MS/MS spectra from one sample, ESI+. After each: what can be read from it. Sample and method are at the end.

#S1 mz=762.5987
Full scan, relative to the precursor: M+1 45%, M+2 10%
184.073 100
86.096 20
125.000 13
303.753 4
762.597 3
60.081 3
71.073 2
PC 34:0, C42H84NO8P, [M+H]+; phosphatidylcholine by its class-specific fragments. Eluted at 9.9 min. Energy setting: 40.
Peaks:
  86.096 = C5H12N+
  762.597 = precursor

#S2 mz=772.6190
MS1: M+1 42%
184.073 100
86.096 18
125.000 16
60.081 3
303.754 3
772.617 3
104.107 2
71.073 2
Lipid: PC O-36:2 (C44H86NO7P, [M+H]+). Eluted at 9.9 min. Energy setting: 40.
Peaks:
  86.096 = C5H12N+
  772.617 = precursor

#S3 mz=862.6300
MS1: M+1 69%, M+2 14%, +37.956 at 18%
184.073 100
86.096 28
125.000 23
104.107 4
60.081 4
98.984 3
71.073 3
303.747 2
PC 42:6, C50H88NO8P, [M+H]+; phosphatidylcholine by its class-specific fragments. Eluted at 9.9 min. Energy setting: 40.
Peaks:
  86.096 = C5H12N+

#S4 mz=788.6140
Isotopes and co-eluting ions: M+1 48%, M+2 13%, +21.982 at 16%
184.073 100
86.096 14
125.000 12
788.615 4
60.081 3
Lipid: PC 36:1 (C44H86NO8P, [M+H]+). Only the total of carbons and double bonds is known. Eluted at 9.9 min. Energy setting: 40.
Peaks:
  86.096 = C5H12N+
  788.615 = precursor

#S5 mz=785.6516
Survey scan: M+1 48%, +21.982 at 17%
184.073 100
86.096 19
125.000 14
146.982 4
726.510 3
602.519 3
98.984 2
[M+H]+ of SM 40:2;O2, C45H89N2O6P. Confidence 0.99. Eluted at 9.9 min. Energy setting: 40.
Peaks:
  86.096 = C5H12N+

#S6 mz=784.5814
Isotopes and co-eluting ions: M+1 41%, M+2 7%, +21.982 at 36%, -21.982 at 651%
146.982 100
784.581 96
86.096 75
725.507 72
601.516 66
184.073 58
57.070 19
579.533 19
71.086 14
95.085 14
C42H84NO8P, [M+Na]+: PC 34:0 or an isomer (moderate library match). Class: phosphatidylcholine. Eluted at 9.9 min. Energy setting: 40.
Peaks:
  86.096 = C5H12N+
  95.085 = C7H11+
  146.982 = C2H5NaO4P+
  601.516 = C37H70NaO4+ (C5H14NO4P lost)
  725.507 = C39H75NaO8P+ (C3H9N lost)
  784.581 = precursor

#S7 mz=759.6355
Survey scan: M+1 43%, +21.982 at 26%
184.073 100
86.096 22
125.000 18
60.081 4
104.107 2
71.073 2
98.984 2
[M+H]+ of SM 38:1;O2, C43H87N2O6P (rule-based lipid annotation). Eluted at 10.0 min. Energy setting: 40.
Peaks:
  86.096 = C5H12N+

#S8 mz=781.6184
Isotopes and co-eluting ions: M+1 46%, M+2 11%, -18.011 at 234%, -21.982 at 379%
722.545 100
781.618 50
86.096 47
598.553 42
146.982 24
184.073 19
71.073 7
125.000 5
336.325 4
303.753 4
C43H87N2NaO6P+; most likely C43H87N2O6P as [M+Na]+. No structure assigned. Class: Sphingolipids. Confidence 0.94. Eluted at 10.0 min. Energy setting: 40.
Peaks:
  86.096 = C5H12N+
  146.982 = C2H5NaO4P+
  722.545 = C40H78NNaO6P+ (C3H9N lost)
  781.618 = precursor

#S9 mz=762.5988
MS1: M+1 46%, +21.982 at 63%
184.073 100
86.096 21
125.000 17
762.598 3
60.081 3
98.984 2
phosphatidylcholine; PC 34:0; C42H84NO8P; [M+H]+. Eluted at 10.0 min. Energy setting: 40.
Peaks:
  86.096 = C5H12N+
  762.598 = precursor

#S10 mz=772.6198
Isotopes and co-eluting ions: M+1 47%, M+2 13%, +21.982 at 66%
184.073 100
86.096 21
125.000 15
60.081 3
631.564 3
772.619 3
Lipid: PC O-36:2 (C44H86NO7P, [M+H]+). Eluted at 10.0 min. Energy setting: 40.
Peaks:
  86.096 = C5H12N+
  772.619 = precursor

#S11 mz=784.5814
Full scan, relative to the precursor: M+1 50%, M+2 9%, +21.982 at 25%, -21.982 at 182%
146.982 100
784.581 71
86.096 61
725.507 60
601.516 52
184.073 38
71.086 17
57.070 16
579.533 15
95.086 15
[M+Na]+ of C42H84NO8P. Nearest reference: PC 34:0; the fit is partial. (phosphatidylcholine). Eluted at 10.0 min. Energy setting: 40.
Peaks:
  71.086 = C5H11+
  86.096 = C5H12N+
  95.086 = C7H11+
  146.982 = C2H5NaO4P+
  784.581 = precursor

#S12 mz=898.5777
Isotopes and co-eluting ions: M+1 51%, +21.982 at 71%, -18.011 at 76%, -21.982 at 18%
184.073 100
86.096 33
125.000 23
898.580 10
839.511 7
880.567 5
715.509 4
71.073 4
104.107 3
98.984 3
No annotation. Eluted at 10.0 min. Energy setting: 40.

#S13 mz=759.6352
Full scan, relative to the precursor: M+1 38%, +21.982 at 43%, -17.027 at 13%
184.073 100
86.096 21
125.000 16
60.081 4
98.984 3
Level 3: SM 38:1;O2 | C43H87N2O6P | [M+H]+. Eluted at 10.0 min. Energy setting: 40.
Peaks:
  60.081 = C3H10N+
  86.096 = C5H12N+

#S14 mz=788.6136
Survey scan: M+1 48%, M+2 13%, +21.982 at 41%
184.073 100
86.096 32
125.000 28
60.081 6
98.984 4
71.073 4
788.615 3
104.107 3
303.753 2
Fragments are those of a phosphatidylcholine. Mass fits PC 36:1, C44H86NO8P, as [M+H]+. Eluted at 10.1 min. Energy setting: 40.
Peaks:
  60.081 = C3H10N+
  86.096 = C5H12N+
  98.984 = H4O4P+
  788.615 = precursor

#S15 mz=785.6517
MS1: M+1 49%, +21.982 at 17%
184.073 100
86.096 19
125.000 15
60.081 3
Level 3: SM 40:2;O2 | C45H89N2O6P | [M+H]+. Eluted at 10.1 min. Energy setting: 40.
Peaks:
  86.096 = C5H12N+

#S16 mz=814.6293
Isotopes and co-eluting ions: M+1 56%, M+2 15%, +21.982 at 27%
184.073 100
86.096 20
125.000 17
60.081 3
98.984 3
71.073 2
Lipid: PC 38:2 (C46H88NO8P, [M+H]+). Eluted at 10.1 min. Energy setting: 40.
Peaks:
  86.096 = C5H12N+

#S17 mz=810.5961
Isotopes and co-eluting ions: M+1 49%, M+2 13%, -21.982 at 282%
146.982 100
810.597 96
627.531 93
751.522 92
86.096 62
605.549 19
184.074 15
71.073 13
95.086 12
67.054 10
[M+Na]+ of PC 36:1, C44H86NO8P. This ion alone may not settle the call. Confidence 0.90. Eluted at 10.1 min. Energy setting: 40.
Peaks:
  67.054 = C5H7+
  86.096 = C5H12N+
  95.086 = C7H11+
  146.982 = C2H5NaO4P+
  627.531 = C39H72NaO4+ (C5H14NO4P lost)
  751.522 = C41H77NaO8P+ (C3H9N lost)
  810.597 = precursor

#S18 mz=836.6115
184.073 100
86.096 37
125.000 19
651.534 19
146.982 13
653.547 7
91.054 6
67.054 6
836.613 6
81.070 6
The ion is C46H88NNaO8P+. Class: Glycerophospholipids. This ion alone may not settle the call. Confidence 0.97. Eluted at 10.1 min. Energy setting: 40.
Peaks:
  67.054 = C5H7+
  81.070 = C6H9+
  86.096 = C5H12N+
  91.054 = C7H7+
  146.982 = C2H5NaO4P+
  836.613 = precursor

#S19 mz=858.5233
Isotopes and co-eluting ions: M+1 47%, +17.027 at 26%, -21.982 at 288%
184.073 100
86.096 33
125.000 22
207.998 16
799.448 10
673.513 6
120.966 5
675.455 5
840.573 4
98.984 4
The ion is C46H78NNaO10P+. Class: Glycerophospholipids. This ion alone may not settle the call. Confidence 0.96. Eluted at 10.1 min. Energy setting: 40.
Peaks:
  86.096 = C5H12N+
  207.998 = C3H8NNaO6P+
  799.448 = C43H69NaO10P+ (C3H9N lost)

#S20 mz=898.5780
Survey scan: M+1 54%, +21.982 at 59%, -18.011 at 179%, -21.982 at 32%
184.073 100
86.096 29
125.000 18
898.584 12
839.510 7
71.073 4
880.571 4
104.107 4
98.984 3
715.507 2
No confident match or formula. Eluted at 10.1 min. Energy setting: 40.

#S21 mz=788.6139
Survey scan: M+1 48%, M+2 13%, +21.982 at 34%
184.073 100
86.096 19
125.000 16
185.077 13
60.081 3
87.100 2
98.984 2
phosphatidylcholine; PC 36:1; C44H86NO8P; [M+H]+. Eluted at 10.1 min. Energy setting: 40.
Peaks:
  86.096 = C5H12N+

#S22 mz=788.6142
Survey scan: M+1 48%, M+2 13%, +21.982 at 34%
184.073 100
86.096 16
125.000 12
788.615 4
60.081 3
[M+H]+ of PC 36:1, C44H86NO8P (rule-based lipid annotation). Eluted at 10.1 min. Energy setting: 40.
Peaks:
  86.096 = C5H12N+
  788.615 = precursor

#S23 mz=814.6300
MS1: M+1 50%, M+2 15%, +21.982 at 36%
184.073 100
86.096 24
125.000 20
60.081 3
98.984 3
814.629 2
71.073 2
PC 38:2, C46H88NO8P, [M+H]+; phosphatidylcholine by its class-specific fragments. Eluted at 10.2 min. Energy setting: 40.
Peaks:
  86.096 = C5H12N+
  814.629 = precursor

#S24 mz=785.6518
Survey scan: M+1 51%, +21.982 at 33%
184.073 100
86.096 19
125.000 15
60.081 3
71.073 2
[M+H]+ of SM 40:2;O2, C45H89N2O6P (rule-based lipid annotation). Only the total of carbons and double bonds is known. Eluted at 10.2 min. Energy setting: 40.
Peaks:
  86.096 = C5H12N+

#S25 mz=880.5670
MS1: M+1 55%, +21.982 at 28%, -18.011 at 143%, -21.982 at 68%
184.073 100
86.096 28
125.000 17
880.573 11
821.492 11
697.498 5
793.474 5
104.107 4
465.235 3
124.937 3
Unknown. Eluted at 10.2 min. Energy setting: 40.

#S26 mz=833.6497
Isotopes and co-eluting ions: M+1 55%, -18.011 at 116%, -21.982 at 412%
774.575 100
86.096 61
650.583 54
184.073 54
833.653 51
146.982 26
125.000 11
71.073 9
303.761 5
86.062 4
C47H91N2NaO6P+; most likely C47H91N2O6P as [M+Na]+. No structure assigned. Class: Sphingolipids. Confidence 0.95. Eluted at 10.2 min. Energy setting: 40.
Peaks:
  86.096 = C5H12N+
  146.982 = C2H5NaO4P+
  774.575 = C44H82NNaO6P+ (C3H9N lost)
  833.653 = precursor

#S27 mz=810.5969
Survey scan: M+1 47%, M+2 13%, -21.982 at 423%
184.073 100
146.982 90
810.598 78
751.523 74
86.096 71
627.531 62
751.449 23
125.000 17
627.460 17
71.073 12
The ion is C44H86NNaO8P+. Class: Glycerophospholipids. This ion alone may not settle the call. Confidence 0.94. Eluted at 10.2 min. Energy setting: 40.
Peaks:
  86.096 = C5H12N+
  146.982 = C2H5NaO4P+
  627.531 = C39H72NaO4+ (C5H14NO4P lost)
  751.523 = C41H77NaO8P+ (C3H9N lost)
  810.598 = precursor

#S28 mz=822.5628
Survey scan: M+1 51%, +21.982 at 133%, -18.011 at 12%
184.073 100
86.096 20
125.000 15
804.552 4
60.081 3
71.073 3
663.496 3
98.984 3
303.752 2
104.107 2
C46H81NO9P+; most likely C46H80NO9P as [M+H]+. No structure assigned. Class: Glycerophospholipids. Confidence 0.91. Eluted at 10.2 min. Energy setting: 40.
Peaks:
  86.096 = C5H12N+

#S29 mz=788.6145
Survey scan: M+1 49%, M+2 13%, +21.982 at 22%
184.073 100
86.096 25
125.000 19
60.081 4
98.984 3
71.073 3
[M+H]+ of PC 36:1, C44H86NO8P (rule-based lipid annotation). Eluted at 10.2 min. Energy setting: 40.
Peaks:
  86.096 = C5H12N+

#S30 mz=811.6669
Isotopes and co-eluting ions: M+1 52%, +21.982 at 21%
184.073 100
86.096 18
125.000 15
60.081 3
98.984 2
sphingomyelin; SM 42:3;O2; C47H91N2O6P; [M+H]+. Eluted at 10.2 min. Energy setting: 40.
Peaks:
  86.096 = C5H12N+

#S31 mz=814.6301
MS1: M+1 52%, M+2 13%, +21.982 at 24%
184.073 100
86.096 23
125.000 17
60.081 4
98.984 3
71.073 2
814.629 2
[M+H]+ of PC 38:2, C46H88NO8P (rule-based lipid annotation). Eluted at 10.2 min. Energy setting: 40.
Peaks:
  86.096 = C5H12N+
  814.629 = precursor

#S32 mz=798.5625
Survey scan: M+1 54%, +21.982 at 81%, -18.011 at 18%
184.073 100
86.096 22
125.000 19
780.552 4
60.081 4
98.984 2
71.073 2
[M+H]+ of PC 36:4;O, C44H80NO9P. Confidence 0.96. Eluted at 10.2 min. Energy setting: 40.
Peaks:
  86.096 = C5H12N+
  780.552 = C44H79NO8P+ (H2O lost)

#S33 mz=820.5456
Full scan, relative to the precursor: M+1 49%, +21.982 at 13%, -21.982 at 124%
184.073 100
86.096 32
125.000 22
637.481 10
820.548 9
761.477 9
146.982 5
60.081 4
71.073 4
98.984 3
The ion is C44H80NNaO9P+. Class: Glycerophospholipids. This ion alone may not settle the call. Confidence 0.97. Eluted at 10.2 min. Energy setting: 40.
Peaks:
  86.096 = C5H12N+
  146.982 = C2H5NaO4P+
  761.477 = C41H71NaO9P+ (C3H9N lost)
  820.548 = precursor

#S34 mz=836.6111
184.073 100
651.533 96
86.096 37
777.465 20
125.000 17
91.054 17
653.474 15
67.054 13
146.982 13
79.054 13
The ion is C46H88NNaO8P+. Class: Glycerophospholipids. This ion alone may not settle the call. Confidence 0.97. Eluted at 10.2 min. Energy setting: 40.
Peaks:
  67.054 = C5H7+
  79.054 = C6H7+
  86.096 = C5H12N+
  91.054 = C7H7+
  146.982 = C2H5NaO4P+

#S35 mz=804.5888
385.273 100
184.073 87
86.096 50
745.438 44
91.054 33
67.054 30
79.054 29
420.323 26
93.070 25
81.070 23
The ion is C47H83NO7P+. Class: Glycerophospholipids. Confidence 0.99. Eluted at 10.3 min. Energy setting: 40.
Peaks:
  67.054 = C5H7+
  79.054 = C6H7+
  81.070 = C6H9+
  86.096 = C5H12N+
  91.054 = C7H7+
  93.070 = C7H9+
  420.323 = C22H47NO4P+

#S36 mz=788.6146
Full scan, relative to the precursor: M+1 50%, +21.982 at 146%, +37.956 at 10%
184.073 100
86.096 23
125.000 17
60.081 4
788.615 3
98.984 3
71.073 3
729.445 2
[M+H]+ of PC 36:1, C44H86NO8P (rule-based lipid annotation). Eluted at 10.3 min. Energy setting: 40.
Peaks:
  86.096 = C5H12N+
  788.615 = precursor

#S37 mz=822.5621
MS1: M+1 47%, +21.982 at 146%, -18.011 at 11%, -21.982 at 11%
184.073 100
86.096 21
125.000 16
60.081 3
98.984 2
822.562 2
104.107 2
C46H81NO9P+; most likely C46H80NO9P as [M+H]+. No structure assigned. Class: Glycerophospholipids. Confidence 0.91. Eluted at 10.3 min. Energy setting: 40.
Peaks:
  86.096 = C5H12N+
  822.562 = precursor

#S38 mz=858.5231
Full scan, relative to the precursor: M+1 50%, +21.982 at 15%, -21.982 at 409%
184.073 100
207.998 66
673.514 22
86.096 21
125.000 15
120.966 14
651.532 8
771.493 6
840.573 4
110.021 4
The ion is C46H78NNaO10P+. Class: Glycerophospholipids. Confidence 0.94. Eluted at 10.4 min. Energy setting: 40.
Peaks:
  86.096 = C5H12N+
  207.998 = C3H8NNaO6P+

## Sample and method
Species: Homo sapiens
Acquired on: Thermo Q Exactive HF-X Orbitrap
Material: monocytes (cultured cells)
Method: reversed phase C18, positive mode
Treatment: beta-glucan
Run details: sample source: Cultured cells
Project: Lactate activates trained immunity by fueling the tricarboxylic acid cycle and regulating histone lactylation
